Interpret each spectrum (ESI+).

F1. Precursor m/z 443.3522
strong (>30%): 203.180 [C15H23+] 95.086 [C7H11+] 105.070 [C8H9+] 107.086 [C8H11+] 119.086 [C9H11+] 121.101 [C9H13+] 81.071 [C6H9+] 133.101 [C10H13+] 93.070 [C7H9+] 109.102 [C8H13+] 147.117 [C11H15+] 175.148 [C13H19+]
medium (5-30%): 149.132 [C11H17+] 163.148 [C12H19+] 145.101 [C11H13+] 173.133 [C13H17+] 161.133 [C12H17+] 159.117 [C12H15+] 91.055 [C7H7+] 443.353 [precursor] 67.055 [C5H7+] 191.179 [C14H23+]
Assignment: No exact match. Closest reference: Protopanaxatriol, CC(C)=CCCC(C)(O)C1CCC2(C)C1C(O)CC1C3(C)CCC(O)C(C)(C)C3C(O)CC12C ([M+H-2H2O]+ 441.3727), shifted by +1.9793 (+O -CH2). That gives C29H47O3+. The formula is firmer than the structure. Collision energy 27.5.

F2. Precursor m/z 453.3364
strong (>30%): 107.086 [C8H11+] 95.086 [C7H11+] 83.050 [C5H7O+] 119.086 [C9H11+] 105.070 [C8H9+] 201.164 [C15H21+] 93.070 [C7H9+] 133.101 [C10H13+] 159.117 [C12H15+] 81.071 [C6H9+] 121.101 [C9H13+] 453.337 [precursor] 161.133 [C12H17+] 189.164 [C14H21+] 145.101 [C11H13+] 147.117 [C11H15+] 109.102 [C8H13+] 407.331 [C29H43O+] 131.086 [C10H11+] 135.117 [C10H15+] 187.148 [C14H19+] 191.179 [C14H23+]
Assignment: Composition C30H45O3+; not identified further. Likely class: Prenol lipids. Collision energy 27.5.

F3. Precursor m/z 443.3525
strong (>30%): 407.331 [C29H43O+] 119.086 [C9H11+] 235.170 107.086 [C8H11+] 95.086 [C7H11+] 425.341 [C29H45O2+]
medium (5-30%): 179.143 [C12H19O+] 217.159 [C15H21O+] 81.071 [C6H9+] 121.102 [C9H13+] 133.101 [C10H13+] 109.102 [C8H13+] 93.070 [C7H9+] 159.117 [C12H15+] 201.164 [C15H21+] 161.132 [C12H17+] 135.117 [C10H15+] 105.070 [C8H9+] 443.350 [precursor] 203.180 [C15H23+] 145.102 [C11H13+] 67.055 [C5H7+]
Assignment: Level 3: related to the [M+H-2H2O]+ ion of Protopanaxatriol, CC(C)=CCCC(C)(O)C1CCC2(C)C1C(O)CC1C3(C)CCC(O)C(C)(C)C3C(O)CC12C, with +O -CH2 (+1.9793 Da). That gives C29H47O3+. The link is tentative. Collision energy 27.5.

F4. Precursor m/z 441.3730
strong (>30%): 95.086 [C7H11+] 81.071 [C6H9+] 109.102 [C8H13+] 121.101 [C9H13+] 107.086 [C8H11+] 423.364 [C30H47O+] 119.086 [C9H11+] 93.071 [C7H9+] 441.378 [precursor] 137.133 [C10H17+] 135.117 [C10H15+] 191.179 [C14H23+]
medium (5-30%): 105.070 [C8H9+] 133.101 [C10H13+] 67.055 [C5H7+] 123.117 [C9H15+] 175.149 [C13H19+] 159.117 [C12H15+] 161.133 [C12H17+] 145.101 [C11H13+] 149.133 [C11H17+] 147.117 [C11H15+]
Assignment: Composition C30H49O2+; not identified further. Likely class: Prenol lipids. Collision energy 27.5.
Ranked candidates for C30H48O2 [M+H]+: allobetulone, CC1(C)CCC23CCC4(C)C(CCC5C6(C)CCC(=O)C(C)(C)C6CCC54C)C2C1OC3, p=8% | Betulinaldehyde, C=C(C)C1CCC2(C=O)CCC3(C)C(CCC4C5(C)CCC(O)C(C)(C)C5CCC43C)C12, p=4% | CC1(C)CCC23CCC4(C)C(CCC5C6(C)C(=O)CCC(C)(C)C6CCC54C)C2C1OC3, p=4% | C=C(C=O)C1CCC2(C)CCC3(C)C(CCC4C5(C)CCC(O)C(C)(C)C5CCC43C)C12, p=3% | other, p=81%

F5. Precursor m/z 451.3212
strong (>30%): 119.086 [C9H11+] 451.322 [precursor] 145.101 [C11H13+] 105.070 [C8H9+] 187.148 [C14H19+] 107.086 [C8H11+] 201.164 [C15H21+] 95.086 [C7H11+] 133.101 [C10H13+] 405.316 [C29H41O+] 159.117 [C12H15+] 131.086 [C10H11+] 81.071 [C6H9+] 173.133 [C13H17+] 199.148 [C15H19+] 93.071 [C7H9+] 121.102 [C9H13+] 109.102 [C8H13+] 147.117 [C11H15+] 175.148 [C13H19+] 189.164 [C14H21+] 157.102 [C12H13+]
Assignment: Composition C30H43O3+; not identified further. Collision energy 27.5.

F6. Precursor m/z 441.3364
strong (>30%): 441.337 [precursor] 135.081 [C9H11O+]
medium (5-30%): 203.143 [C14H19O+] 217.159 [C15H21O+] 107.086 [C8H11+] 119.086 [C9H11+] 95.086 [C7H11+] 121.102 [C9H13+] 161.096 [C11H13O+] 175.112 [C12H15O+] 109.102 [C8H13+] 133.101 [C10H13+]
weak (<5%): 159.117 [C12H15+] 105.070 [C8H9+] 133.065 [C9H9O+] 81.071 [C6H9+] 93.071 [C7H9+] 145.101 [C11H13+] 147.117 [C11H15+] 149.097 [C10H13O+] 147.080 [C10H11O+] 423.327 [C29H43O2+]
Assignment: Composition C29H45O3+; not identified further. Likely class: Prenol lipids. Collision energy 27.5.

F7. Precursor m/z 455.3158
strong (>30%): 455.316 [precursor] 131.049 [C9H7O+] 163.039 [C9H7O3+] 95.086 [C7H11+]
medium (5-30%): 103.055 [C8H7+] 119.086 [C9H11+] 107.086 [C8H11+] 105.070 [C8H9+] 203.143 [C14H19O+] 215.143 [C15H19O+] 133.101 [C10H13+] 145.101 [C11H13+] 437.304 93.071 [C7H9+] 109.102 [C8H13+] 81.071 [C6H9+] 121.102 [C9H13+] 159.117 [C12H15+] 131.086 [C10H11+] 157.101 [C12H13+] 67.055 [C5H7+] 147.117 [C11H15+]
Assignment: Composition C29H43O4+; not identified further. Collision energy 27.5.

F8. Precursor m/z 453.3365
strong (>30%): 453.337 [precursor] 119.086 [C9H11+] 107.086 [C8H11+] 95.086 [C7H11+] 201.164 [C15H21+] 105.070 [C8H9+] 145.101 [C11H13+] 133.101 [C10H13+] 407.331 [C29H43O+] 121.101 [C9H13+] 159.117 [C12H15+]
medium (5-30%): 187.148 [C14H19+] 81.071 [C6H9+] 147.117 [C11H15+] 435.326 [C30H43O2+] 93.070 [C7H9+] 135.117 [C10H15+] 189.164 [C14H21+] 109.102 [C8H13+] 175.148 [C13H19+] 131.086 [C10H11+] 203.180 [C15H23+]
Assignment: Composition C30H45O3+; not identified further. Likely class: Prenol lipids. Collision energy 27.5.

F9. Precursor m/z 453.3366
strong (>30%): 119.086 [C9H11+] 201.164 [C15H21+] 145.101 [C11H13+] 187.148 [C14H19+] 189.164 [C14H21+] 107.086 [C8H11+] 205.159 [C14H21O+] 133.101 [C10H13+] 159.117 [C12H15+] 453.339 [precursor] 95.086 [C7H11+] 121.101 [C9H13+] 147.117 [C11H15+] 105.070 [C8H9+] 131.086 [C10H11+] 93.070 [C7H9+] 407.331 [C29H43O+] 109.102 [C8H13+]
medium (5-30%): 213.164 [C16H21+] 175.148 [C13H19+] 81.071 [C6H9+] 135.117 [C10H15+]
Assignment: Composition C30H45O3+; not identified further. Likely class: Prenol lipids. Collision energy 27.5.

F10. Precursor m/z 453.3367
strong (>30%): 201.164 [C15H21+] 119.086 [C9H11+] 189.164 [C14H21+] 187.148 [C14H19+] 145.101 [C11H13+] 205.159 [C14H21O+] 159.117 [C12H15+] 107.086 [C8H11+] 133.101 [C10H13+] 453.339 [precursor] 121.102 [C9H13+] 95.086 [C7H11+] 105.070 [C8H9+] 147.117 [C11H15+] 407.331 [C29H43O+] 93.071 [C7H9+] 131.086 [C10H11+] 81.071 [C6H9+] 109.102 [C8H13+]
medium (5-30%): 173.133 [C13H17+] 175.148 [C13H19+] 135.117 [C10H15+]
Assignment: Composition C30H45O3+; not identified further. Likely class: Prenol lipids. Collision energy 27.5.

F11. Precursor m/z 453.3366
strong (>30%): 453.337 [precursor] 107.086 [C8H11+] 119.086 [C9H11+] 215.180 [C16H23+] 159.117 [C12H15+] 189.164 [C14H21+] 133.101 [C10H13+] 201.164 [C15H21+] 147.117 [C11H15+] 145.101 [C11H13+] 407.332 [C29H43O+] 121.102 [C9H13+] 105.070 [C8H9+] 187.148 [C14H19+] 135.117 [C10H15+] 173.133 [C13H17+]
medium (5-30%): 131.086 [C10H11+] 95.086 [C7H11+] 93.071 [C7H9+] 123.117 [C9H15+] 109.102 [C8H13+] 161.133 [C12H17+]
Assignment: Composition C30H45O3+; not identified further. Likely class: Prenol lipids. Collision energy 27.5.

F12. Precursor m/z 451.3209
strong (>30%): 119.086 [C9H11+] 451.322 [precursor] 145.101 [C11H13+] 95.086 [C7H11+] 105.070 [C8H9+] 107.086 [C8H11+] 201.164 405.315 [C29H41O+] 159.117 [C12H15+] 187.148 [C14H19+] 133.101 [C10H13+] 147.117 [C11H15+] 173.133 [C13H17+] 131.086 [C10H11+] 203.180 175.148 [C13H19+] 93.070 [C7H9+] 199.148 [C15H19+] 81.071 [C6H9+] 121.102 [C9H13+] 157.101 [C12H13+] 213.164
Assignment: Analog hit: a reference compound | CC1(C(=O)O)CCC2(C)CCC3(C)C(=C2C1)CC(=O)C1C2(C)CCC(=O)C(C)(C)C2CCC13C | [M+H]+ | delta -18.0106 | -H2O. That gives C30H43O3+. Suggests water lost: an anhydro form, or an in-source dehydration ion of the same compound. The link is tentative. Collision energy 27.5.

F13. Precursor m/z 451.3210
strong (>30%): 201.164 [C15H21+] 451.321 [precursor] 119.086 [C9H11+] 133.101 [C10H13+] 145.101 [C11H13+] 107.086 [C8H11+] 105.070 [C8H9+] 95.086 [C7H11+] 405.316 [C29H41O+] 159.117 [C12H15+] 147.117 [C11H15+] 81.071 [C6H9+] 93.071 [C7H9+] 173.133 [C13H17+] 131.086 [C10H11+] 187.148 [C14H19+] 121.102 [C9H13+] 203.180 [C15H23+] 175.148 [C13H19+]
medium (5-30%): 199.148 [C15H19+] 109.102 [C8H13+] 157.101 [C12H13+]
Assignment: Composition C30H43O3+; not identified further. Collision energy 27.5.

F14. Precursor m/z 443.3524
strong (>30%): 203.180 [C15H23+] 95.086 [C7H11+] 105.070 [C8H9+] 107.086 [C8H11+] 119.086 [C9H11+] 133.101 [C10H13+] 121.102 [C9H13+] 81.071 [C6H9+] 204.066 147.117 [C11H15+] 93.071 [C7H9+] 109.102 [C8H13+] 175.149 [C13H19+] 281.044
medium (5-30%): 172.039 131.086 [C10H11+] 159.117 [C12H15+] 69.071 [C5H9+] 425.343 [C29H45O2+] 161.132 [C12H17+] 163.149 [C12H19+] 145.101 [C11H13+]
Assignment: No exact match. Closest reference: Protopanaxatriol, CC(C)=CCCC(C)(O)C1CCC2(C)C1C(O)CC1C3(C)CCC(O)C(C)(C)C3C(O)CC12C ([M+H-2H2O]+ 441.3727), shifted by +1.9793 (+O -CH2). Ion formula C29H47O3+. The link is tentative. Collision energy 27.5.

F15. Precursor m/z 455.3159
strong (>30%): 455.315 [precursor]
medium (5-30%): 119.086 [C9H11+] 105.070 [C8H9+] 107.086 [C8H11+] 145.101 [C11H13+] 95.086 [C7H11+] 201.128 [C14H17O+] 135.081 [C9H11O+] 133.101 [C10H13+] 93.071 [C7H9+] 109.102 [C8H13+] 121.102 [C9H13+] 81.071 [C6H9+] 131.086 [C10H11+] 191.180 159.117 [C12H15+] 215.143 173.096 [C12H13O+] 203.143 [C14H19O+] 147.117 [C11H15+] 91.055 [C7H7+]
weak (<5%): 199.112
Assignment: Level 3: related to the [M+H-H2O]+ ion of enoxolone, CC1(C(=O)O)CCC2(C)CCC3(C)C(=CC(=O)C4C5(C)CCC(O)C(C)(C)C5CCC43C)C2C1, with +O -CH2 (+1.9793 Da). That gives C29H43O4+. The formula is firmer than the structure. Collision energy 27.5.

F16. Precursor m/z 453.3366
strong (>30%): 175.148 [C13H19+] 95.086 [C7H11+] 119.086 [C9H11+] 453.338 [precursor] 203.180 [C15H23+] 187.148 [C14H19+] 107.086 [C8H11+] 145.101 [C11H13+] 105.070 [C8H9+] 133.101 [C10H13+] 189.164 [C14H21+] 109.102 [C8H13+] 147.117 [C11H15+] 121.102 [C9H13+] 81.071 [C6H9+] 159.117 [C12H15+] 407.331 [C29H43O+] 201.164 [C15H21+] 93.071 [C7H9+] 131.086 [C10H11+] 177.164 [C13H21+] 173.133 [C13H17+]
Assignment: Composition C30H45O3+; not identified further. Likely class: Prenol lipids. Collision energy 27.5.

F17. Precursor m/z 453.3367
strong (>30%): 453.337 [precursor] 119.086 [C9H11+] 95.086 [C7H11+] 133.101 [C10H13+] 105.070 [C8H9+] 107.086 [C8H11+] 109.102 [C8H13+] 145.101 [C11H13+] 203.180 [C15H23+] 159.117 [C12H15+] 187.148 [C14H19+] 175.148 [C13H19+] 121.102 [C9H13+] 201.164 [C15H21+] 81.071 [C6H9+] 189.164 [C14H21+] 407.332 [C29H43O+] 147.117 [C11H15+] 93.070 [C7H9+] 131.086 [C10H11+] 173.133 [C13H17+] 161.133 [C12H17+]
Assignment: Composition C30H45O3+; not identified further. Likely class: Prenol lipids. Collision energy 27.5.

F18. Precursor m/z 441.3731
strong (>30%): 109.102 [C8H13+] 107.086 [C8H11+] 95.086 [C7H11+] 119.086 [C9H11+] 121.102 [C9H13+] 81.071 [C6H9+] 105.070 [C8H9+] 133.101 [C10H13+] 93.071 [C7H9+] 67.055 [C5H7+] 159.117 [C12H15+] 173.133 [C13H17+] 135.117 [C10H15+] 145.101 [C11H13+] 69.071 [C5H9+] 161.133 [C12H17+] 147.117 [C11H15+] 131.086 [C10H11+] 123.117 [C9H15+] 79.055 [C6H7+]
medium (5-30%): 201.164 [C15H21+] 423.370
Assignment: Ion C30H49O2+, likely [M+H]+ of C30H48O2; structure open. Likely class: Prenol lipids. Collision energy 27.5.
Ranked candidates for C30H48O2 [M+H]+: allobetulone, CC1(C)CCC23CCC4(C)C(CCC5C6(C)CCC(=O)C(C)(C)C6CCC54C)C2C1OC3, p=8% | Canophyllal, CC1C(=O)CCC2C1(C)CCC1C2(C)CCC2(C)C3CC(C)(C)CCC3(C=O)CCC12C, p=6% | other, p=86%

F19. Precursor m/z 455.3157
strong (>30%): 455.316 [precursor]
medium (5-30%): 201.128 [C14H17O+] 119.086 [C9H11+] 145.101 [C11H13+] 105.070 [C8H9+] 107.086 [C8H11+] 199.112 [C14H15O+] 215.143 [C15H19O+] 173.096 [C12H13O+] 131.086 [C10H11+] 95.086 [C7H11+] 133.101 [C10H13+]
weak (<5%): 93.071 [C7H9+] 159.117 [C12H15+] 81.071 [C6H9+] 203.143 [C14H19O+] 91.055 [C7H7+] 121.102 [C9H13+] 173.133 [C13H17+] 109.102 [C8H13+] 157.101 [C12H13+] 159.081 [C11H11O+]
Assignment: Composition C29H43O4+; not identified further. Collision energy 27.5.

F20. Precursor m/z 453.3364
strong (>30%): 453.337 [precursor] 119.086 [C9H11+] 201.164 [C15H21+] 145.101 [C11H13+] 95.086 [C7H11+] 105.070 [C8H9+] 159.117 [C12H15+] 107.086 [C8H11+] 133.101 [C10H13+] 93.071 [C7H9+] 121.101 [C9H13+] 407.332 [C29H43O+] 147.117 [C11H15+] 187.149 [C14H19+] 131.086 [C10H11+] 189.164 [C14H21+] 135.117 [C10H15+] 435.326 [C30H43O2+] 81.071 [C6H9+]
medium (5-30%): 203.179 [C15H23+] 175.148 [C13H19+] 173.133 [C13H17+]
Assignment: Composition C30H45O3+; not identified further. Likely class: Prenol lipids. Collision energy 27.5.

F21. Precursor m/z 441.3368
strong (>30%): 441.337 [precursor]
medium (5-30%): 135.081 [C9H11O+] 119.086 [C9H11+] 107.086 [C8H11+] 175.112 [C12H15O+] 95.086 [C7H11+] 203.143 109.102 [C8H13+] 217.159 [C15H21O+] 81.071 [C6H9+] 133.101 [C10H13+] 145.101 [C11H13+] 121.102 [C9H13+] 105.070 [C8H9+] 93.071 [C7H9+] 133.065 67.055 [C5H7+]
weak (<5%): 161.096 [C11H13O+] 423.325 69.071 [C5H9+] 159.117 [C12H15+] 91.055 [C7H7+]
Assignment: Level 3: related to the [M+H-H2O]+ ion of enoxolone, CC1(C(=O)O)CCC2(C)CCC3(C)C(=CC(=O)C4C5(C)CCC(O)C(C)(C)C5CCC43C)C2C1, with -C (-12.0000 Da). Ion formula C29H45O3+. The formula is firmer than the structure. Collision energy 27.5.

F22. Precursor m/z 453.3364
strong (>30%): 201.164 [C15H21+] 189.164 [C14H21+] 119.086 [C9H11+] 453.337 [precursor] 145.101 [C11H13+] 205.159 [C14H21O+] 159.117 [C12H15+] 107.086 [C8H11+] 133.101 [C10H13+] 407.331 [C29H43O+] 95.086 [C7H11+] 105.070 [C8H9+] 121.102 [C9H13+] 147.117 [C11H15+] 187.148 [C14H19+] 131.086 [C10H11+]
medium (5-30%): 173.133 [C13H17+] 175.148 [C13H19+] 93.071 [C7H9+] 135.117 [C10H15+] 161.133 [C12H17+] 81.071 [C6H9+]
Assignment: Composition C30H45O3+; not identified further. Likely class: Prenol lipids. Collision energy 27.5.

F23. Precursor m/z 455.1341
strong (>30%): 131.049 [C9H7O+] 163.039 [C9H7O3+] 103.055 [C8H7+]
medium (5-30%): 135.044 [C8H7O2+] 119.086 [C9H11+] 95.086 [C7H11+] 145.029 [C9H5O2+] 107.086 [C8H11+] 145.101 [C11H13+] 133.101 [C10H13+] 117.034 [C8H5O+] 203.144 105.070 [C8H9+] 81.071 [C6H9+] 89.039 [C7H5+] 93.071 [C7H9+] 109.102 [C8H13+] 67.055 [C5H7+] 159.117 [C12H15+] 437.303 121.102 [C9H13+] 157.101 [C12H13+]
Assignment: Composition C24H23O9+; not identified further. Collision energy 27.5.

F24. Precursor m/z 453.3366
strong (>30%): 201.164 [C15H21+] 205.159 [C14H21O+] 119.086 [C9H11+] 189.164 [C14H21+] 145.101 [C11H13+] 133.101 [C10H13+] 95.086 [C7H11+] 107.086 [C8H11+] 187.148 [C14H19+] 407.331 [C29H43O+] 121.102 [C9H13+] 105.070 [C8H9+] 159.117 [C12H15+] 147.117 [C11H15+]
medium (5-30%): 93.070 [C7H9+] 81.071 [C6H9+] 109.102 [C8H13+] 247.170 [C16H23O2+] 131.086 [C10H11+] 203.180 [C15H23+] 177.164 [C13H21+] 175.149 [C13H19+]
Assignment: Composition C30H45O3+; not identified further. Likely class: Prenol lipids. Collision energy 27.5.

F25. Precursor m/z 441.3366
strong (>30%): 441.337 [precursor]
medium (5-30%): 217.159 [C15H21O+] 203.143 [C14H19O+] 119.086 [C9H11+] 175.112 [C12H15O+] 107.086 [C8H11+] 109.102 [C8H13+] 95.086 [C7H11+] 189.128 [C13H17O+] 133.065 [C9H9O+] 133.101 [C10H13+] 121.102 [C9H13+] 93.070 [C7H9+] 423.325
weak (<5%): 81.071 [C6H9+] 135.117 [C10H15+] 151.112 [C10H15O+] 105.070 [C8H9+] 145.102 [C11H13+] 159.117 [C12H15+] 147.117 [C11H15+] 147.081 [C10H11O+]
Assignment: Ion C29H45O3+, likely [M+H]+ of C29H44O3; structure open. Collision energy 27.5.
Ranked candidates for C29H44O3 [M+H]+: CC1(C)CCC2=C(C1)C1=CCC3C4(C)CCC(O)C(C)(CO)C4CCC3(C)C1(C)CC2=O (in silico), p=11% | CC1(C)CCC2=C(C1)C1(C)CCC3C(C)(CCC4C(C)(C)C(O)C(O)CC34C)C1=CC2=O, p=10% | other, p=79%

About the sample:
Study organism: Perilla frutescens
Instrument: Q Exactive
Project: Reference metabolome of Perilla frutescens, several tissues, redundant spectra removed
